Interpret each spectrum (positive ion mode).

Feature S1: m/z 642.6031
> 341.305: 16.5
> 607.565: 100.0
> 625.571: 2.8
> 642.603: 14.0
Ion formula probably C39H80NO5+. RT = 8.9 min.
Peaks: m/z 642.603 C39H80NO5+ (precursor) | m/z 607.565 C39H75O4+ | m/z 341.305 C21H41O3+

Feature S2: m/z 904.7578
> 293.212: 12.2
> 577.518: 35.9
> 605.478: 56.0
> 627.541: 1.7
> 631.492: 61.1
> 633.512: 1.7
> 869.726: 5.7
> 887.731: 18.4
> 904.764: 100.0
Tentative: TG 52:4;O2 (C55H98O8, [M+NH4]+). Compound class: triacylglycerol. RT = 8.9 min.
Peaks: m/z 904.764 C55H102NO8+ (precursor) | m/z 887.731 C55H99O8+ | m/z 631.492 C39H67O6+ | m/z 605.478 C37H65O6+ | m/z 577.518 C37H69O4+ | m/z 293.212 C18H29O3+

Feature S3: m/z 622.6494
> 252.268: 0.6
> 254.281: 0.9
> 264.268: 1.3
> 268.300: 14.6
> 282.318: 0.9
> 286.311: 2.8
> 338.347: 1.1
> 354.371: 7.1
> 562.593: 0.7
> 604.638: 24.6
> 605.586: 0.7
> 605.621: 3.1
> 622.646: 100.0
Composition C41H84NO2+; not identified further. Class: Fatty Acyls. RT = 9.1 min.
Peaks: m/z 622.646 C41H84NO2+ (precursor) | m/z 605.621 C41H81O2+ | m/z 604.638 C41H82NO+ | m/z 354.371 C23H48NO+ | m/z 286.311 C18H40NO+ | m/z 268.300 C18H38N+ | m/z 264.268 C18H34N+

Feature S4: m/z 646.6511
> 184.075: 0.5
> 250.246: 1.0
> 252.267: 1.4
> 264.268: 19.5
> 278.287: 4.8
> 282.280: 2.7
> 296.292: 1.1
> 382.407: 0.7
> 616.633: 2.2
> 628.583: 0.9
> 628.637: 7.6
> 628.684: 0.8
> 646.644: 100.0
Composition C43H84NO2+; not identified further. Class: Sphingolipids. RT = 9.1 min.
Peaks: m/z 646.644 C43H84NO2+ (precursor) | m/z 628.637 C43H82NO+ | m/z 282.280 C18H36NO+ | m/z 264.268 C18H34N+ | m/z 252.267 C17H34N+

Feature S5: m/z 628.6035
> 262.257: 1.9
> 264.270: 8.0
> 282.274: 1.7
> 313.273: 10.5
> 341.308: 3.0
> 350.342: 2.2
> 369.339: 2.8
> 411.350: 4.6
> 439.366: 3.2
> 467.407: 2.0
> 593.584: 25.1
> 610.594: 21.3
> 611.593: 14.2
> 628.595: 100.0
Cer 18:1;O2/24:2, C42H79NO3, [M+H-H2O]+; ceramide by its class-specific fragments. RT = 9.2 min.
Peaks: m/z 628.595 C42H78NO2+ (precursor) | m/z 610.594 C42H76NO+ | m/z 350.342 C23H44NO+ | m/z 264.270 C18H34N+

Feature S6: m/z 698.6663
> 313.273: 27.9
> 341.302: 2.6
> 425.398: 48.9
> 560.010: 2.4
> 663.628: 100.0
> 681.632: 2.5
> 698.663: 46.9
Fragments are those of a diacylglycerol. Mass fits DG 16:0_24:0, C43H84O5, as [M+NH4]+. The spectrum gives chain length, not branching or attachment site. RT = 9.6 min.
Peaks: m/z 698.663 C43H88NO5+ (precursor) | m/z 663.628 C43H83O4+ | m/z 425.398 C27H53O3+ | m/z 313.273 C19H37O3+

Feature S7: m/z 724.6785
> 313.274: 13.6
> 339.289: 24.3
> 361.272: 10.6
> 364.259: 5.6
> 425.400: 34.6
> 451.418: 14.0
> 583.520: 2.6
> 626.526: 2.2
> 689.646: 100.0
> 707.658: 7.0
diacylglycerol; DG 42:1; C45H86O5; [M+NH4]+. Only the total of carbons and double bonds is known. RT = 9.6 min.
Peaks: m/z 707.658 C45H87O5+ | m/z 689.646 C45H85O4+ | m/z 425.400 C27H53O3+ | m/z 361.272 C23H37O3+ | m/z 339.289 C21H39O3+ | m/z 313.274 C19H37O3+

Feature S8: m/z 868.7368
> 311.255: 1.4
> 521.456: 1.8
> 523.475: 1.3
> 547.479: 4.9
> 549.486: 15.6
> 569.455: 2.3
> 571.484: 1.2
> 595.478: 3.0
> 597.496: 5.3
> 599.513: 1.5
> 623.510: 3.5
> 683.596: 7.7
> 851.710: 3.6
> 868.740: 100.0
Composition C55H98NO6+; not identified further. Class: Glycerolipids. RT = 9.9 min.
Peaks: m/z 868.740 C55H98NO6+ (precursor) | m/z 851.710 C55H95O6+ | m/z 683.596 C45H79O4+ | m/z 569.455 C37H61O4+ | m/z 549.486 C35H65O4+ | m/z 521.456 C33H61O4+

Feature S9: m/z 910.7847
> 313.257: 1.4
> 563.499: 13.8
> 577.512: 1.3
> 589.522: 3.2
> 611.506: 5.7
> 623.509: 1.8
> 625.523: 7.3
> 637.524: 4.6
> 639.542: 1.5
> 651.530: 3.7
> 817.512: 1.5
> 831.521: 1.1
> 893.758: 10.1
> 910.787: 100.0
Composition C58H104NO6+; not identified further. Class: Glycerolipids. RT = 10.2 min.
Peaks: m/z 910.787 C58H104NO6+ (precursor) | m/z 893.758 C58H101O6+ | m/z 651.530 C43H71O4+ | m/z 637.524 C42H69O4+ | m/z 625.523 C41H69O4+ | m/z 611.506 C40H67O4+ | m/z 563.499 C36H67O4+

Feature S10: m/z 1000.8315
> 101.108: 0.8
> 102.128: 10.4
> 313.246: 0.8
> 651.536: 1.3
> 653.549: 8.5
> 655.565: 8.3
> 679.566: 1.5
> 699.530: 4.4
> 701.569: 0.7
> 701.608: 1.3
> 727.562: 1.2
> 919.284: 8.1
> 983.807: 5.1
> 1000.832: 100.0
Composition C65H110NO6+; not identified further. Class: Glycerolipids. RT = 10.4 min.
Peaks: m/z 1000.832 C65H110NO6+ (precursor) | m/z 983.807 C65H107O6+ | m/z 727.562 C49H75O4+ | m/z 701.608 C45H81O5+ | m/z 701.569 C44H77O6+ | m/z 699.530 C47H71O4+ | m/z 679.566 C45H75O4+ | m/z 655.565 C43H75O4+ | m/z 653.549 C43H73O4+ | m/z 651.536 C43H71O4+

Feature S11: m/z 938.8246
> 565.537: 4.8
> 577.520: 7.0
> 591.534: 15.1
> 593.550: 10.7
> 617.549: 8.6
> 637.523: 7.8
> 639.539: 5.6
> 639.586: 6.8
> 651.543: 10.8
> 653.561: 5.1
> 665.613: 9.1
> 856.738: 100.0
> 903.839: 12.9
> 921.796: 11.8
Composition C60H108NO6+; not identified further. Class: Glycerolipids. RT = 10.5 min.
Peaks: m/z 921.796 C60H105O6+ | m/z 856.738 C54H98NO6+ | m/z 639.539 C42H71O4+ | m/z 637.523 C42H69O4+ | m/z 617.549 C40H73O4+ | m/z 593.550 C38H73O4+ | m/z 591.534 C38H71O4+ | m/z 577.520 C37H69O4+ | m/z 565.537 C40H69O+

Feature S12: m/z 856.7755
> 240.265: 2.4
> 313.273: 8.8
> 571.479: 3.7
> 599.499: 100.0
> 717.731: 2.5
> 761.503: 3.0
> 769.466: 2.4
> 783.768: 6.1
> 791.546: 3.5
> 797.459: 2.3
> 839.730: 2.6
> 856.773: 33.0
Composition C53H103NNaO5+; not identified further. This ion alone may not settle the call. RT = 10.7 min.
Peaks: m/z 856.773 C53H103NNaO5+ (precursor) | m/z 599.499 C37H68NaO4+ | m/z 313.273 C19H37O3+

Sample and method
Organism: Mus musculus
This injection: method: QTOF positive mode; material: macrophages; genotype: RAGE knockout
Title: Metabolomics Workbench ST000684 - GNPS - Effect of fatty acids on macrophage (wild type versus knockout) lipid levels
Tags: Metabolomics Workbench, ST000684, MS analysis
